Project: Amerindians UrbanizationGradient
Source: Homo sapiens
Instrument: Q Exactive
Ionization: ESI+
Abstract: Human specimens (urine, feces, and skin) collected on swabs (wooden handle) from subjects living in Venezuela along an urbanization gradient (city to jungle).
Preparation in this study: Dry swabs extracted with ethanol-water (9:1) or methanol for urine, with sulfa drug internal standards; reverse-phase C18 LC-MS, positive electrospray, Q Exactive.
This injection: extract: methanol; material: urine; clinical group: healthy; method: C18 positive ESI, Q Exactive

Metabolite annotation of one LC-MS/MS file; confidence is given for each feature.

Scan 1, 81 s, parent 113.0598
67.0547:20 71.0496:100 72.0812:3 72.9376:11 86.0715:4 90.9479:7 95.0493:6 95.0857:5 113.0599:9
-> The ion is C6H9O2+. May be an in-source fragment.
Fragment ions: 67.0547 = C5H7+ loss of CH2O2; 71.0496 = C4H7O+ loss of C2H2O; 95.0493 = C6H7O+ loss of H2O; 113.0599 = precursor

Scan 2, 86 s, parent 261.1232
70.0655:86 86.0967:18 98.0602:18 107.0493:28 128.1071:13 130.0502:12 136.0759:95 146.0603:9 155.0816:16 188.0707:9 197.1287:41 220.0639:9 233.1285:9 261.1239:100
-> C14H16N2O3, [M+H]+: cyclo(tyrosyl-prolyl) or an isomer (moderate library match). O=C1C(Cc2ccc(O)cc2)N=C(O)C2CCCN12. Belongs to Organic acids and derivatives / Carboxylic acids and derivatives.
Fragment ions: 70.0655 = C4H8N+; 98.0602 = C5H8NO+; 107.0493 = C7H7O+; 136.0759 = C8H10NO+; 155.0816 = C7H11N2O2+; 233.1285 = C13H17N2O2+ loss of CO; 261.1239 = precursor

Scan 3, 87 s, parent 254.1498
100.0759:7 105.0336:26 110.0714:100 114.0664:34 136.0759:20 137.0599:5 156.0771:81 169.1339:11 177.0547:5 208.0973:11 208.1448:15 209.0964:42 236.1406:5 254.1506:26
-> Likely formula C12H19N3O3 ([M+H]+, ion C12H20N3O3+). Likely class: Carboxylic acids and derivatives.
Fragment ions: 100.0759 = C5H10NO+; 105.0336 = C7H5O+; 110.0714 = C5H8N3+; 114.0664 = C4H8N3O+; 136.0759 = C8H10NO+; 137.0599 = C8H9O2+; 156.0771 = C6H10N3O2+ loss of C6H10O; 169.1339 = C9H17N2O+ loss of C3H3NO2; 208.0973 = C11H14NO3+ loss of CH6N2; 208.1448 = C11H18N3O+ loss of CH2O2; 236.1406 = C12H18N3O2+ loss of H2O; 254.1506 = precursor
Ranked candidates for C12H19N3O3 [M+H]+: 2-(hexanoylamino)-3-(1H-imidazol-5-yl)propanoic acid, CCCCCC(=O)NC(Cc1cnc[nH]1)C(=O)O, p=30%; CC(C)CCC(=O)NC(Cc1cnc[nH]1)C(=O)O (in silico), p=3%; other, p=67%

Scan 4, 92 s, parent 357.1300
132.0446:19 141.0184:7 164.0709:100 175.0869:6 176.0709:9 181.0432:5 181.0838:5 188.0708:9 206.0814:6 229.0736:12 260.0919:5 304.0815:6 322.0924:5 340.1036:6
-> Likely formula C15H17NO8 ([M+NH4]+, ion C15H21N2O8+).
Fragment ions: 132.0446 = C8H6NO+; 141.0184 = C6H5O4+; 164.0709 = C9H10NO2+; 175.0869 = C10H11N2O+; 176.0709 = C10H10NO2+; 188.0708 = C11H10NO2+; 206.0814 = C11H12NO3+; 229.0736 = C13H11NO3+•; 260.0919 = C14H14NO4+ loss of CH7NO4; 304.0815 = C15H14NO6+ loss of 2 H2O + NH3; 322.0924 = C15H16NO7+ loss of H2O + NH3; 340.1036 = C15H18NO8+ loss of NH3
Ranked candidates for C15H17NO8 [M+NH4]+: 6-Hydroxy-5-methoxyindole glucuronide, COc1cc2cc[nH]c2cc1OC1OC(C(=O)O)C(O)C(O)C1O, p=10%; 5-Hydroxy-6-methoxyindole glucuronide, COc1cc2[nH]ccc2cc1OC1OC(C(=O)O)C(O)C(O)C1O, p=4%; other, p=86%

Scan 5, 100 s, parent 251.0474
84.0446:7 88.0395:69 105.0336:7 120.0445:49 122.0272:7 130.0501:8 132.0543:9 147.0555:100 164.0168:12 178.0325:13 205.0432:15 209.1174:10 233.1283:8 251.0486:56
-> Likely formula C11H10N2O3S ([M+H]+, ion C11H11N2O3S+).
Fragment ions: 84.0446 = C4H6NO+; 88.0395 = C3H6NO2+; 105.0336 = C7H5O+; 120.0445 = C7H6NO+; 130.0501 = C5H8NO3+; 147.0555 = C8H7N2O+; 164.0168 = C8H6NOS+ loss of C3H5NO2; 178.0325 = C9H8NOS+ loss of C2H3NO2; 205.0432 = C10H9N2OS+ loss of CH2O2; 251.0486 = precursor
Ranked candidates for C11H10N2O3S [M+H]+: O=C(O)C1CSC2(N1)C(=O)Nc1ccccc12, p=26%; O=C(O)C1CSC2Nc3ccccc3C(=O)N21 (in silico), p=9%; other, p=65%

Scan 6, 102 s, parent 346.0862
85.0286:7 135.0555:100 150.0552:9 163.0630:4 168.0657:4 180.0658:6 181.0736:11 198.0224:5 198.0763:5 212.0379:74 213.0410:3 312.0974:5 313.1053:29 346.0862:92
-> Likely formula C16H15N3O4S ([M+H]+, ion C16H16N3O4S+). Likely class: Benzimidazoles.
Fragment ions: 85.0286 = C4H5O2+; 135.0555 = C7H7N2O+; 150.0552 = C8H8NO2+; 168.0657 = C8H10NO3+; 180.0658 = C9H10NO3+; 181.0736 = C9H11NO3+•; 198.0224 = C8H8NO3S+; 198.0763 = C9H12NO4+; 212.0379 = C9H10NO3S+; 312.0974 = C16H14N3O4+ loss of H2S; 313.1053 = C16H15N3O4+•; 346.0862 = precursor
Ranked candidates for C16H15N3O4S [M+H]+: COc1c(C(=O)O)cnc(CSc2nc3ccc(O)cc3[nH]2)c1C (in silico), p=19%; other, p=81%

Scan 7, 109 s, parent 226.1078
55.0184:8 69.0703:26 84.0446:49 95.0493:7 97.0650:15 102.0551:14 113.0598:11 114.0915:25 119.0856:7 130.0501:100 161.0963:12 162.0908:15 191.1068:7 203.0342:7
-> The ion is C11H16NO4+. Likely class: Carboxylic acids and derivatives.
Fragment ions: 55.0184 = C3H3O+; 69.0703 = C5H9+; 84.0446 = C4H6NO+; 95.0493 = C6H7O+; 97.0650 = C6H9O+; 102.0551 = C4H8NO2+; 113.0598 = C6H9O2+; 114.0915 = C6H12NO+; 119.0856 = C9H11+; 130.0501 = C5H8NO3+ loss of C6H8O; 162.0908 = C10H12NO+ loss of CH2O2 + H2O

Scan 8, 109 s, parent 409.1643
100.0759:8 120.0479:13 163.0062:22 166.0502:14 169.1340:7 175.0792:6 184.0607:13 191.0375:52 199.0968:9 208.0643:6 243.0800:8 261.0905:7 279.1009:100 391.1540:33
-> Likely formula C16H28N2O8S ([M+H]+, ion C16H29N2O8S+).
Fragment ions: 100.0759 = C5H10NO+; 120.0479 = C4H10NOS+; 163.0062 = C5H7O4S+; 166.0502 = C8H8NO3+; 169.1340 = C9H17N2O+; 175.0792 = C8H15O2S+; 184.0607 = C8H10NO4+; 191.0375 = C7H11O4S+; 199.0968 = C10H15O4+; 208.0643 = C7H14NO4S+; 243.0800 = C10H15N2O3S+; 261.0905 = C10H17N2O4S+; 279.1009 = C10H19N2O5S+; 391.1540 = C16H27N2O7S+ loss of H2O

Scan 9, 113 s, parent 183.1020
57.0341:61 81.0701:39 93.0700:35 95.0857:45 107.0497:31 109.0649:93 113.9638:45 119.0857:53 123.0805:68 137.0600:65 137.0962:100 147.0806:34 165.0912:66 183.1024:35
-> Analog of Dihydroactinidiolide (CC1(C)CCCC2(C)OC(=O)C=C12); mass difference +1.9793, +O -CH2. 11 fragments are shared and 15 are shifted. So [M+H]+ of C10H14O3. The link is tentative.
Fragment ions: 57.0341 = C3H5O+; 81.0701 = C6H9+; 93.0700 = C7H9+ loss of C3H6O3; 95.0857 = C7H11+ loss of C3H4O3; 107.0497 = C7H7O+ loss of C3H8O2; 109.0649 = C7H9O+ loss of C3H6O2; 119.0857 = C9H11+ loss of CH2O2 + H2O; 123.0805 = C8H11O+ loss of C2H4O2; 137.0962 = C9H13O+ loss of CH2O2; 147.0806 = C10H11O+ loss of 2 H2O; 165.0912 = C10H13O2+ loss of H2O; 183.1024 = precursor

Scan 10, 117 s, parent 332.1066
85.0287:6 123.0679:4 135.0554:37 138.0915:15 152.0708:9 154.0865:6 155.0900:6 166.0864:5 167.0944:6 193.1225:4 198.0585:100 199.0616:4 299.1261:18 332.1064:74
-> Likely formula C16H17N3O3S ([M+H]+, ion C16H18N3O3S+). Likely class: Benzimidazoles.
Fragment ions: 85.0287 = C4H5O2+; 135.0554 = C7H7N2O+; 138.0915 = C8H12NO+; 152.0708 = C8H10NO2+; 154.0865 = C8H12NO2+; 166.0864 = C9H12NO2+; 198.0585 = C9H12NO2S+; 299.1261 = C16H17N3O3+•; 332.1064 = precursor
Ranked candidates for C16H17N3O3S [M+H]+: COc1c(CO)cnc(CSc2nc3ccc(O)cc3[nH]2)c1C (in silico), p=15%; COc1c(C)cnc(CSc2nc3ccc(O)cc3[nH]2)c1OC, p=8%; other, p=77%

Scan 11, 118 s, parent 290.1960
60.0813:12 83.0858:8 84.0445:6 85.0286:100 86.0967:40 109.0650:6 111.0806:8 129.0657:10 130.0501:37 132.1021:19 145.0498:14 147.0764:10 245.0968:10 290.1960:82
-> Fragments are those of a acylcarnitine. Mass fits CAR 7:0;O, C14H27NO5, as [M+H]+.
Fragment ions: 60.0813 = C3H10N+; 83.0858 = C6H11+; 84.0445 = C4H6NO+; 85.0286 = C4H5O2+; 86.0967 = C5H12N+; 109.0650 = C7H9O+; 111.0806 = C7H11O+; 130.0501 = C5H8NO3+; 132.1021 = C6H14NO2+; 145.0498 = C6H9O4+; 290.1960 = precursor

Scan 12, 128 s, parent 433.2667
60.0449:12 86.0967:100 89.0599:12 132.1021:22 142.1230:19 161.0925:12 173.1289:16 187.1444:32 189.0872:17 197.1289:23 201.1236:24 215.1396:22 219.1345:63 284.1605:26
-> Likely formula C19H36N4O7 ([M+H]+, ion C19H37N4O7+). Likely class: Polypeptides.
Fragment ions: 60.0449 = C2H6NO+; 86.0967 = C5H12N+; 89.0599 = C4H9O2+; 132.1021 = C6H14NO2+; 142.1230 = C8H16NO+; 161.0925 = C6H13N2O3+; 173.1289 = C8H17N2O2+; 187.1444 = C9H19N2O2+; 189.0872 = C7H13N2O4+; 197.1289 = C10H17N2O2+; 201.1236 = C9H17N2O3+; 215.1396 = C10H19N2O3+; 219.1345 = C9H19N2O4+; 284.1605 = C13H22N3O4+

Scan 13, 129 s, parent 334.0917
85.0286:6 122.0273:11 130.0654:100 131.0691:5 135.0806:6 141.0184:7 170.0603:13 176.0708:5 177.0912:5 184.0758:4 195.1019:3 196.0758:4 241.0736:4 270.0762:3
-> The ion is C16H16NO7+.
Fragment ions: 85.0286 = C4H5O2+; 130.0654 = C9H8N+; 135.0806 = C9H11O+; 141.0184 = C6H5O4+; 170.0603 = C11H8NO+; 176.0708 = C10H10NO2+; 177.0912 = C11H13O2+
Ranked candidates for C16H17NO8 [M+H-H2O]+: Indolylacetylglucuronide, O=C(Cc1c[nH]c2ccccc12)OC1OC(C(=O)O)C(O)C(O)C1O, p=7%; O=C(O)Cc1cn(C2OC(C(=O)O)C(O)C(O)C2O)c2ccccc12 (in silico), p=4%; other, p=89%

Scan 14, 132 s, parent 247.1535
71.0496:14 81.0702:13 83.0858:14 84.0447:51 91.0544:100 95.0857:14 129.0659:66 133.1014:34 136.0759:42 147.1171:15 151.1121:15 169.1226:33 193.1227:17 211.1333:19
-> The ion is C12H23O5+.
Fragment ions: 71.0496 = C4H7O+; 81.0702 = C6H9+; 83.0858 = C6H11+; 91.0544 = C7H7+; 95.0857 = C7H11+; 133.1014 = C10H13+; 147.1171 = C11H15+; 151.1121 = C10H15O+ loss of C2H8O4; 169.1226 = C10H17O2+ loss of C2H6O3; 193.1227 = C12H17O2+ loss of 3 H2O; 211.1333 = C12H19O3+ loss of 2 H2O

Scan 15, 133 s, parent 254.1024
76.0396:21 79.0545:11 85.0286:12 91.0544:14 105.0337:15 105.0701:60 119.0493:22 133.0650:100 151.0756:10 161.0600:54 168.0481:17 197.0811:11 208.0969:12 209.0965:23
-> Likely formula C12H15NO5 ([M+H]+, ion C12H16NO5+).
Fragment ions: 76.0396 = C2H6NO2+; 79.0545 = C6H7+; 85.0286 = C4H5O2+; 91.0544 = C7H7+; 105.0337 = C7H5O+; 105.0701 = C8H9+; 119.0493 = C8H7O+; 133.0650 = C9H9O+; 151.0756 = C9H11O2+; 161.0600 = C10H9O2+ loss of C2H7NO3; 197.0811 = C10H13O4+ loss of C2H3NO; 208.0969 = C11H14NO3+ loss of CH2O2

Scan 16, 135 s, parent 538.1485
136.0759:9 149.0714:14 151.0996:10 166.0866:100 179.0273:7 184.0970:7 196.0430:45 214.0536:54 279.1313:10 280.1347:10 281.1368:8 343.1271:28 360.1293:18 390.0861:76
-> [M+H]+ of C23H27N3O10S; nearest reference c1(C)c(CS(=O)c2nc3cc(OC)ccc3[nH]2)ncc(COC2OC(C(=O)O)C(O)C(O)C2O)c1OC, or a close isomer.
Fragment ions: 136.0759 = C8H10NO+; 149.0714 = C8H9N2O+; 166.0866 = C9H12NO2+; 179.0273 = C8H7N2OS+; 184.0970 = C9H14NO3+; 196.0430 = C9H10NO2S+; 214.0536 = C9H12NO3S+; 343.1271 = C22H19N2S+; 360.1293 = C15H22NO9+; 390.0861 = C15H20NO9S+

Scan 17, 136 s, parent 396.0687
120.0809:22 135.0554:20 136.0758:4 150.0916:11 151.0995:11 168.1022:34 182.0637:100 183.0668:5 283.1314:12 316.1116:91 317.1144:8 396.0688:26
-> Likely formula C16H17N3O5S2 ([M+H]+, ion C16H18N3O5S2+).
Fragment ions: 120.0809 = C8H10N+; 135.0554 = C7H7N2O+; 136.0758 = C8H10NO+; 150.0916 = C9H12NO+; 151.0995 = C9H13NO+•; 168.1022 = C9H14NO2+; 182.0637 = C9H12NOS+; 283.1314 = C16H17N3O2+•; 316.1116 = C16H18N3O2S+ loss of SO3; 396.0688 = precursor
Ranked candidates for C16H17N3O5S2 [M+H]+: COc1c(C)cnc(CSc2nc3ccc(OS(=O)(=O)O)cc3[nH]2)c1C (in silico), p=22%; other, p=78%

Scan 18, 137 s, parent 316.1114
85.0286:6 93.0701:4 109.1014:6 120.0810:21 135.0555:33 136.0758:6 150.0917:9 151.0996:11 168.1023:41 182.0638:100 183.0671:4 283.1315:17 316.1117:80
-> The ion is C16H18N3O2S+. Likely class: Benzimidazoles. May be an in-source fragment of 17.
Fragment ions: 85.0286 = C4H5O2+; 93.0701 = C7H9+; 109.1014 = C8H13+; 120.0810 = C8H10N+; 135.0555 = C7H7N2O+; 136.0758 = C8H10NO+; 150.0917 = C9H12NO+; 151.0996 = C9H13NO+•; 168.1023 = C9H14NO2+; 182.0638 = C9H12NOS+; 283.1315 = C16H17N3O2+•; 316.1117 = precursor

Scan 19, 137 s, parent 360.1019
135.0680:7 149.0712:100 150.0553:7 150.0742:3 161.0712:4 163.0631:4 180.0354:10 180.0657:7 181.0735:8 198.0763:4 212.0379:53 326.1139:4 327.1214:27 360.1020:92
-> [M+H]+, C17H17N3O4S, COc1ccc2[nH]c(SCc3ncc(C(=O)O)c(OC)c3C)nc2c1, Omeprazole sulfide 5-carboxylic acid [level 2].
Fragment ions: 149.0712 = C8H9N2O+ (piece *c1nc2cc(OC)ccc2[nH]1); 150.0553 = C8H8NO2+; 161.0712 = C9H9N2O+; 180.0657 = C9H10NO3+ (piece *Cc1ncc(C(=O)O)c(OC)c1C); 212.0379 = C9H10NO3S+ (piece *SCc1ncc(C(=O)O)c(OC)c1C); 326.1139 = C17H16N3O4+ loss of H2S; 327.1214 = C17H17N3O4+•; 360.1020 = precursor

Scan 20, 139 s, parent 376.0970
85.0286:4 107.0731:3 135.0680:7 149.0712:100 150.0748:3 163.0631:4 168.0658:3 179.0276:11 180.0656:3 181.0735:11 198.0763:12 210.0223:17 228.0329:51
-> Level 2: C17H17N3O5S | [M+H]+ | COc1ccc2[nH]c(S(=O)Cc3ncc(C(=O)O)c(OC)c3C)nc2c1.
Fragment ions: 149.0712 = C8H9N2O+ (piece *c1nc2cc(OC)ccc2[nH]1); 168.0658 = C8H10NO3+ (piece *c1ncc(C(=O)O)c(OC)c1C); 179.0276 = C8H7N2OS+; 180.0656 = C9H10NO3+ (piece *Cc1ncc(C(=O)O)c(OC)c1C); 181.0735 = C9H11NO3+•; 198.0763 = C9H12NO4+; 210.0223 = C9H8NO3S+; 228.0329 = C9H10NO4S+ (piece *S(=O)Cc1ncc(C(=O)O)c(OC)c1C)
